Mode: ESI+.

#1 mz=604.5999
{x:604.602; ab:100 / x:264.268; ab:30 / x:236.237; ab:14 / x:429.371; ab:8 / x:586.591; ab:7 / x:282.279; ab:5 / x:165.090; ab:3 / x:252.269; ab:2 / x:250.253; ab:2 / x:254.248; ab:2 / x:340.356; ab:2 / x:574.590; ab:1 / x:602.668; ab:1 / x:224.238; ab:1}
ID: Composition C40H78NO2+; not identified further. Class: Sphingolipids. Estimated probability 0.99. RT 8.5 min.
Peaks:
m/z 236.237 C16H30N+
m/z 250.253 C17H32N+
m/z 252.269 C17H34N+
m/z 254.248 C16H32NO+
m/z 264.268 C18H34N+
m/z 282.279 C18H36NO+
m/z 340.356 C22H46NO+
m/z 574.590 C39H76NO+ (loss of CH2O)
m/z 586.591 C40H76NO+ (loss of H2O)
m/z 604.602 C40H78NO2+ (precursor)

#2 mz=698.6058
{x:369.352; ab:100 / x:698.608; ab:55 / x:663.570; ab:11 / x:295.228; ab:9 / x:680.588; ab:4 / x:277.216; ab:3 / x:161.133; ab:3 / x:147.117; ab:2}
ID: Ion C45H80NO4+, likely [M+NH4]+ of C45H76O4; structure open. Class: Steroids and steroid derivatives. Estimated probability 0.99. RT 8.6 min.
Peaks:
m/z 295.228 C18H31O3+
m/z 369.352 C27H45+
m/z 663.570 C45H75O3+ (loss of H2O + NH3)
m/z 698.608 C45H80NO4+ (precursor)

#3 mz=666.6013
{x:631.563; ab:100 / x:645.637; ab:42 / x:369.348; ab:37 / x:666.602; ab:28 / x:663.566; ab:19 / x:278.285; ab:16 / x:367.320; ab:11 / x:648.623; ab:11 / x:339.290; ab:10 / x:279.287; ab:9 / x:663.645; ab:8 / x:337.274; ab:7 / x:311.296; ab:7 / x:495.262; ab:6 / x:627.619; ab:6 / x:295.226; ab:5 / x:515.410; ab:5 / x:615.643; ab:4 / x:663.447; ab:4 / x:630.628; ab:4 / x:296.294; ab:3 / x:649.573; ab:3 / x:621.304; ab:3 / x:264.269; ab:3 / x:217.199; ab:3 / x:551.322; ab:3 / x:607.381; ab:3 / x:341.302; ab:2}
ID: Ion C41H80NO5+, likely [M+NH4]+ of C41H76O5; structure open. Class: Glycerolipids. Estimated probability 0.98. RT 8.6 min.
Peaks:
m/z 278.285 C19H36N+
m/z 295.226 C18H31O3+
m/z 311.296 C20H39O2+
m/z 337.274 C21H37O3+
m/z 339.290 C21H39O3+
m/z 367.320 C23H43O3+
m/z 631.563 C41H75O4+ (loss of H2O + NH3)
m/z 666.602 C41H80NO5+ (precursor)

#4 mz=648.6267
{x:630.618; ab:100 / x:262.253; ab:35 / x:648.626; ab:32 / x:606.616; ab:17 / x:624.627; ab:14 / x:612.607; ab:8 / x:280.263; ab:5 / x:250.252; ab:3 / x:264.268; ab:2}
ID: Composition C42H82NO3+; not identified further. Class: Sphingolipids. Estimated probability 1.00. RT 8.7 min.
Peaks:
m/z 262.253 C18H32N+
m/z 280.263 C18H34NO+
m/z 606.616 C40H80NO2+ (loss of C2H2O)
m/z 612.607 C42H78NO+ (loss of 2 H2O)
m/z 630.618 C42H80NO2+ (loss of H2O)
m/z 648.626 C42H82NO3+ (precursor)

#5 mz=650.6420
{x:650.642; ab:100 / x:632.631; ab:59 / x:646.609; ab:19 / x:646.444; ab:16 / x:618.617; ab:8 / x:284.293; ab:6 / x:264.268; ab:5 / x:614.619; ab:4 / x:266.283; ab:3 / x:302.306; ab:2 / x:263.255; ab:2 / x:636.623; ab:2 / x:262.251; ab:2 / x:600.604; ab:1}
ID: Ion C42H84NO3+, likely [M+H]+ of C42H83NO3; structure open. Class: Sphingolipids. Estimated probability 0.98. RT 8.7 min.
Peaks:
m/z 264.268 C18H34N+
m/z 284.293 C18H38NO+
m/z 618.617 C41H80NO2+ (loss of CH4O)
m/z 632.631 C42H82NO2+ (loss of H2O)
m/z 650.642 C42H84NO3+ (precursor)

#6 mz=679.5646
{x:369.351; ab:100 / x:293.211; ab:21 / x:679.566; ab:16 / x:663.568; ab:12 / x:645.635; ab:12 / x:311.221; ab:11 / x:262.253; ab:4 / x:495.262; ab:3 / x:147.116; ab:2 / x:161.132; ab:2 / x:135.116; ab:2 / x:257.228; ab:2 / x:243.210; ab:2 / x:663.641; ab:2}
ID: Composition C45H75O4+; not identified further. Class: Steroids and steroid derivatives. Estimated probability 0.98. RT 8.8 min.
Peaks:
m/z 293.211 C18H29O3+
m/z 311.221 C18H31O4+
m/z 369.351 C27H45+
m/z 679.566 C45H75O4+ (precursor)

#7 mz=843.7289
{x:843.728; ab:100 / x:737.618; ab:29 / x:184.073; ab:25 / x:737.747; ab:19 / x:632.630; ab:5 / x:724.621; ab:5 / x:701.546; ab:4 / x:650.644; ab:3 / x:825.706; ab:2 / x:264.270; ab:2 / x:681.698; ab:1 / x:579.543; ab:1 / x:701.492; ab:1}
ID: Lipid: SM 44:1;O2 (C49H99N2O6P, [M+H]+). RT 8.9 min.
Peaks:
m/z 184.073 C5H15NO4P+
m/z 264.270 C18H34N+
m/z 632.630 C42H82NO2+
m/z 650.644 C42H84NO3+
m/z 737.747 C47H97N2O3+
m/z 843.728 C49H100N2O6P+ (precursor)

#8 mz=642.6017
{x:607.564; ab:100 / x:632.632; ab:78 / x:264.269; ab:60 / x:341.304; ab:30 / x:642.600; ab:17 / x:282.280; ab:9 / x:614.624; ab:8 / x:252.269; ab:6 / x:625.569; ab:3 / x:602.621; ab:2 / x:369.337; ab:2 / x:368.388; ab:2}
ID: Composition C39H80NO5+; not identified further. Class: Glycerolipids. Estimated probability 1.00. RT 8.9 min.
Peaks:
m/z 252.269 C17H34N+
m/z 264.269 C18H34N+
m/z 282.280 C18H36NO+
m/z 341.304 C21H41O3+
m/z 607.564 C39H75O4+ (loss of H2O + NH3)
m/z 642.600 C39H80NO5+ (precursor)

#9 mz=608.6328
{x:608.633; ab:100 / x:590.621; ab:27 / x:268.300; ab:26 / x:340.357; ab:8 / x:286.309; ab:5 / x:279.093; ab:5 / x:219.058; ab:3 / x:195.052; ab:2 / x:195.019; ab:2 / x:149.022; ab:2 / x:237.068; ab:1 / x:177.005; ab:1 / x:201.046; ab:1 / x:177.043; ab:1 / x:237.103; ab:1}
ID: Ion C40H82NO2+, likely [M+H]+ of C40H81NO2; structure open. Class: Fatty Acyls. Estimated probability 0.98. RT 9.0 min.
Peaks:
m/z 268.300 C18H38N+
m/z 286.309 C18H40NO+
m/z 340.357 C22H46NO+
m/z 590.621 C40H80NO+ (loss of H2O)
m/z 608.633 C40H82NO2+ (precursor)
Structure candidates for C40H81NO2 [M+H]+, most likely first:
0.30 N-[(2S,3R)-3-hydroxyoctadecan-2-yl]docosanamide, CCCCCCCCCCCCCCCCCCCCCC(=O)NC(C)C(O)CCCCCCCCCCCCCCC
0.05 CCCCCCCCCCCCCCCCCCCCCC(=O)NC(CO)CCCCCCCCCCCCCCCC (in silico)
0.65 other

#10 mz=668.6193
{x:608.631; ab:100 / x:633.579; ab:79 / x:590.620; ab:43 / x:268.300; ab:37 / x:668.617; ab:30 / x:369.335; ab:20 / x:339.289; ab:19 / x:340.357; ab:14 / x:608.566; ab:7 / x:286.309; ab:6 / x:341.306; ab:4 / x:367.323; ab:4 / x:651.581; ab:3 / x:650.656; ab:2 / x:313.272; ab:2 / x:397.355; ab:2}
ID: Composition C41H82NO5+; not identified further. Class: Glycerolipids. Estimated probability 0.99. RT 9.0 min.
Peaks:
m/z 268.300 C18H38N+
m/z 286.309 C18H40NO+
m/z 339.289 C21H39O3+
m/z 340.357 C22H46NO+
m/z 369.335 C23H45O3+
m/z 590.620 C40H80NO+ (loss of CH2O4)
m/z 633.579 C41H77O4+ (loss of H2O + NH3)
m/z 668.617 C41H82NO5+ (precursor)

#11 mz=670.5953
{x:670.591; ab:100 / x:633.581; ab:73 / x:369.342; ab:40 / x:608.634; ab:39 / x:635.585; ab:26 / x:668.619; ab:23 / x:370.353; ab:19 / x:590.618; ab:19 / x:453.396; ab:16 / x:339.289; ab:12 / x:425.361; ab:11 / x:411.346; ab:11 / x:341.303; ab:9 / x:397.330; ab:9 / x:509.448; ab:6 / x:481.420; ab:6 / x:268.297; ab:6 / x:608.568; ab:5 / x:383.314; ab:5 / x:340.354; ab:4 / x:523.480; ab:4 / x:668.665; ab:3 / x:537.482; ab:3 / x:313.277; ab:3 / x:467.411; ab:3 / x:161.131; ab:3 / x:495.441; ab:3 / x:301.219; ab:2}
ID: The ion is best explained as C40H80NO6+. RT 9.0 min.
Peaks:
m/z 339.289 C21H39O3+
m/z 341.303 C21H41O3+
m/z 383.314 C23H43O4+
m/z 397.330 C24H45O4+
m/z 411.346 C25H47O4+
m/z 425.361 C26H49O4+
m/z 453.396 C28H53O4+
m/z 670.591 C40H80NO6+ (precursor)

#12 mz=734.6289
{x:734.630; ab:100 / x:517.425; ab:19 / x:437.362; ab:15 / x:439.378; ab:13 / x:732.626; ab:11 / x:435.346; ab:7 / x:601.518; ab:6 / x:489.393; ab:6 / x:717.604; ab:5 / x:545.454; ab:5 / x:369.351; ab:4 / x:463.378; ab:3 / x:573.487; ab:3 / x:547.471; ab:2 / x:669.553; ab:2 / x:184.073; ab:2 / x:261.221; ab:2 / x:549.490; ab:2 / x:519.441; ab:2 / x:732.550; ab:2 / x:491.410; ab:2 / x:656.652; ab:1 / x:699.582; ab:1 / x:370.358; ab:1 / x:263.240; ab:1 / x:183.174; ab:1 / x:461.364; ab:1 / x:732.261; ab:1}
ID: Level 3: TG 42:3 | C45H80O6 | [M+NH4]+. RT 9.0 min.
Peaks:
m/z 261.221 C18H29O+
m/z 369.351 C27H45+
m/z 435.346 C27H47O4+
m/z 437.362 C27H49O4+
m/z 439.378 C27H51O4+
m/z 463.378 C29H51O4+
m/z 489.393 C31H53O4+
m/z 491.410 C31H55O4+
m/z 517.425 C33H57O4+
m/z 519.441 C33H59O4+
m/z 545.454 C35H61O4+
m/z 547.471 C35H63O4+
m/z 549.490 C35H65O4+
m/z 573.487 C37H65O4+
m/z 601.518 C39H69O4+
m/z 717.604 C45H81O6+ (loss of NH3)

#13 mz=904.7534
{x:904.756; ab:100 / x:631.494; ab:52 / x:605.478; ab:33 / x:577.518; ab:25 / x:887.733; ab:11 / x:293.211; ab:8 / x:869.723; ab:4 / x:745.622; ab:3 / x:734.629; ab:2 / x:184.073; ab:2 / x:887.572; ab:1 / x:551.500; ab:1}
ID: [M+NH4]+ of C55H98O8. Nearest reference: TG 52:4;O2; the fit is partial. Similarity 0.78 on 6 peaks. RT 9.0 min.
Peaks:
m/z 293.211 C18H29O3+
m/z 577.518 C37H69O4+
m/z 605.478 C37H65O6+
m/z 631.494 C39H67O6+
m/z 887.733 C55H99O8+ (loss of NH3)
m/z 904.756 C55H102NO8+ (precursor)

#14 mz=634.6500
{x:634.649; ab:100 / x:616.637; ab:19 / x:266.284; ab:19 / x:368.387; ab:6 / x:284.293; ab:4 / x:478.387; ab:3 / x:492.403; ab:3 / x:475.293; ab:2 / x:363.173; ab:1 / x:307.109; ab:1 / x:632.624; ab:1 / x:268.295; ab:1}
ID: Composition C42H84NO2+; not identified further. Estimated probability 1.00. RT 9.1 min.
Peaks:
m/z 266.284 C18H36N+
m/z 284.293 C18H38NO+
m/z 368.387 C24H50NO+
m/z 616.637 C42H82NO+ (loss of H2O)
m/z 634.649 C42H84NO2+ (precursor)

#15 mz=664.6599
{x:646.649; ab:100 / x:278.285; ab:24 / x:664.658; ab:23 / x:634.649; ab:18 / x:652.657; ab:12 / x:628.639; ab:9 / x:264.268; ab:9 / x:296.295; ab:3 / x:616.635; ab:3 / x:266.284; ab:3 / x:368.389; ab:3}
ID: Ion C43H86NO3+, likely [M+H]+ of C43H85NO3; structure open. Class: Sphingolipids. Estimated probability 0.99. RT 9.1 min.
Peaks:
m/z 264.268 C18H34N+
m/z 278.285 C19H36N+
m/z 628.639 C43H82NO+ (loss of 2 H2O)
m/z 634.649 C42H84NO2+ (loss of CH2O)
m/z 646.649 C43H84NO2+ (loss of H2O)
m/z 664.658 C43H86NO3+ (precursor)

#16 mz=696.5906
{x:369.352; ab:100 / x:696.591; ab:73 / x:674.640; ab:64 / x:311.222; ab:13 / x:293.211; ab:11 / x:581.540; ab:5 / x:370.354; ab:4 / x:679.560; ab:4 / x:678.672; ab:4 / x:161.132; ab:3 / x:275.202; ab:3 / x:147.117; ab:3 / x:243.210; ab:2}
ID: Ion C45H78NO4+, likely [M+NH4]+ of C45H74O4; structure open. Class: Steroids and steroid derivatives. Estimated probability 0.94. RT 9.1 min.
Peaks:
m/z 293.211 C18H29O3+
m/z 311.222 C18H31O4+
m/z 369.352 C27H45+
m/z 696.591 C45H78NO4+ (precursor)

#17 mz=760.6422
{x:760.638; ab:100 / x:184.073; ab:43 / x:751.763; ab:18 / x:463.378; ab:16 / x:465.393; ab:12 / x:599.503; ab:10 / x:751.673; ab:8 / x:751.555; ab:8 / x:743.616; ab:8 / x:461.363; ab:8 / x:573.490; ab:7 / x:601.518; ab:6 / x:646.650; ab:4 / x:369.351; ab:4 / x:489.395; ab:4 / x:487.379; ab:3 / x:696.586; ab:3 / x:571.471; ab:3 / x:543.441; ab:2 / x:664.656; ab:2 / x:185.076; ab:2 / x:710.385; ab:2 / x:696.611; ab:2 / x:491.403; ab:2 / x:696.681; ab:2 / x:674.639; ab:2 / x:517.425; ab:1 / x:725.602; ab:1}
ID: Level 3: TG 44:4 | C47H82O6 | [M+NH4]+. RT 9.1 min.
Peaks:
m/z 369.351 C27H45+
m/z 461.363 C29H49O4+
m/z 463.378 C29H51O4+
m/z 465.393 C29H53O4+
m/z 487.379 C31H51O4+
m/z 489.395 C31H53O4+
m/z 543.441 C35H59O4+
m/z 571.471 C37H63O4+
m/z 573.490 C37H65O4+
m/z 599.503 C39H67O4+
m/z 601.518 C39H69O4+
m/z 646.650 C43H84NO2+
m/z 743.616 C47H83O6+ (loss of NH3)
m/z 760.638 C47H86NO6+ (precursor)

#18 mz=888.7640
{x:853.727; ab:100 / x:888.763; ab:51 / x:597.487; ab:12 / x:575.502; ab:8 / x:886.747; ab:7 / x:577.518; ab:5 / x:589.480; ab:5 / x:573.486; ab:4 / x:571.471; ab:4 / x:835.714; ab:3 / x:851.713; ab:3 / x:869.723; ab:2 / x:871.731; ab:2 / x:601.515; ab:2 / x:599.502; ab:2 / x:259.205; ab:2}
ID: Ion C55H102NO7+, likely [M+NH4]+ of C55H98O7; structure open. Estimated probability 0.98. RT 9.2 min.
Peaks:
m/z 573.486 C37H65O4+
m/z 575.502 C37H67O4+
m/z 577.518 C37H69O4+
m/z 589.480 C37H65O5+
m/z 853.727 C55H97O6+ (loss of H2O + NH3)
m/z 888.763 C55H102NO7+ (precursor)

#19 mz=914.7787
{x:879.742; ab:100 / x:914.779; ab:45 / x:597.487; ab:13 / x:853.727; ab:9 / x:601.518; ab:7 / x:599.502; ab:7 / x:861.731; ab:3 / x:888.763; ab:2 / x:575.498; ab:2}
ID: Ion C57H104NO7+, likely [M+NH4]+ of C57H100O7; structure open. Class: Glycerolipids. Estimated probability 0.97. RT 9.2 min.
Peaks:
m/z 597.487 C39H65O4+
m/z 599.502 C39H67O4+
m/z 601.518 C39H69O4+
m/z 853.727 C55H97O6+ (loss of C2H7NO)
m/z 879.742 C57H99O6+ (loss of H2O + NH3)
m/z 914.779 C57H104NO7+ (precursor)

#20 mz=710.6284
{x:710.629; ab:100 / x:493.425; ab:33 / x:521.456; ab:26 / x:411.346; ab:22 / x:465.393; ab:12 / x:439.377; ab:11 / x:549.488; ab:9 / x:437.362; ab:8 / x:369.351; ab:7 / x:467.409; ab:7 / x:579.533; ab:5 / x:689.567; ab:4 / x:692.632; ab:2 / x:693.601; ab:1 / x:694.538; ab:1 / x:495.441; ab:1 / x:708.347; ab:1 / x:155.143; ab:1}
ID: Lipid: TG 40:1 (C43H80O6, [M+NH4]+). Sum composition; the individual chains are not resolved. RT 9.2 min.
Peaks:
m/z 369.351 C27H45+
m/z 411.346 C25H47O4+
m/z 437.362 C27H49O4+
m/z 439.377 C27H51O4+
m/z 465.393 C29H53O4+
m/z 467.409 C29H55O4+
m/z 493.425 C31H57O4+
m/z 521.456 C33H61O4+
m/z 549.488 C35H65O4+
m/z 579.533 C37H71O4+
m/z 710.629 C43H84NO6+ (precursor)

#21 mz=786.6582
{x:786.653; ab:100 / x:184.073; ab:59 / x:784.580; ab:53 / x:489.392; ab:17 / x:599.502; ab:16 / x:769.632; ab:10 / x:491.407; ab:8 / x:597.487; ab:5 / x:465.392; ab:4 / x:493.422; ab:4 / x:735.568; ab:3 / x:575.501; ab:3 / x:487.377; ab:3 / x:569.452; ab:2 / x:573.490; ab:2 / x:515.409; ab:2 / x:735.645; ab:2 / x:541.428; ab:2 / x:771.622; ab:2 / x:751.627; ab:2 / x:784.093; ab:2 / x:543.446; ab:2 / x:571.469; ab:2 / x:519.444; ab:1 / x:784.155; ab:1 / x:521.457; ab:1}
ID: Lipid: TG 46:5 (C49H84O6, [M+NH4]+). RT 9.2 min.
Peaks:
m/z 465.392 C29H53O4+
m/z 487.377 C31H51O4+
m/z 489.392 C31H53O4+
m/z 491.407 C31H55O4+
m/z 575.501 C37H67O4+
m/z 597.487 C39H65O4+
m/z 599.502 C39H67O4+
m/z 769.632 C49H85O6+ (loss of NH3)
m/z 786.653 C49H88NO6+ (precursor)

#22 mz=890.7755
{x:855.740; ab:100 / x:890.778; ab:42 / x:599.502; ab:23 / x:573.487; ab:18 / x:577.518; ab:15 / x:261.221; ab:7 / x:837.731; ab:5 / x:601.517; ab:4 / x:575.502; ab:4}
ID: Ion C55H104NO7+, likely [M+NH4]+ of C55H100O7; structure open. Class: Glycerolipids. Estimated probability 0.99. RT 9.3 min.
Peaks:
m/z 261.221 C18H29O+
m/z 573.487 C37H65O4+
m/z 577.518 C37H69O4+
m/z 601.517 C39H69O4+
m/z 837.731 C55H97O5+ (loss of 2 H2O + NH3)
m/z 855.740 C55H99O6+ (loss of H2O + NH3)
m/z 890.778 C55H104NO7+ (precursor)

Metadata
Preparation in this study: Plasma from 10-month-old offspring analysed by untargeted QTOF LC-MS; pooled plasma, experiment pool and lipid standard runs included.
Run type: pooled QC
Title: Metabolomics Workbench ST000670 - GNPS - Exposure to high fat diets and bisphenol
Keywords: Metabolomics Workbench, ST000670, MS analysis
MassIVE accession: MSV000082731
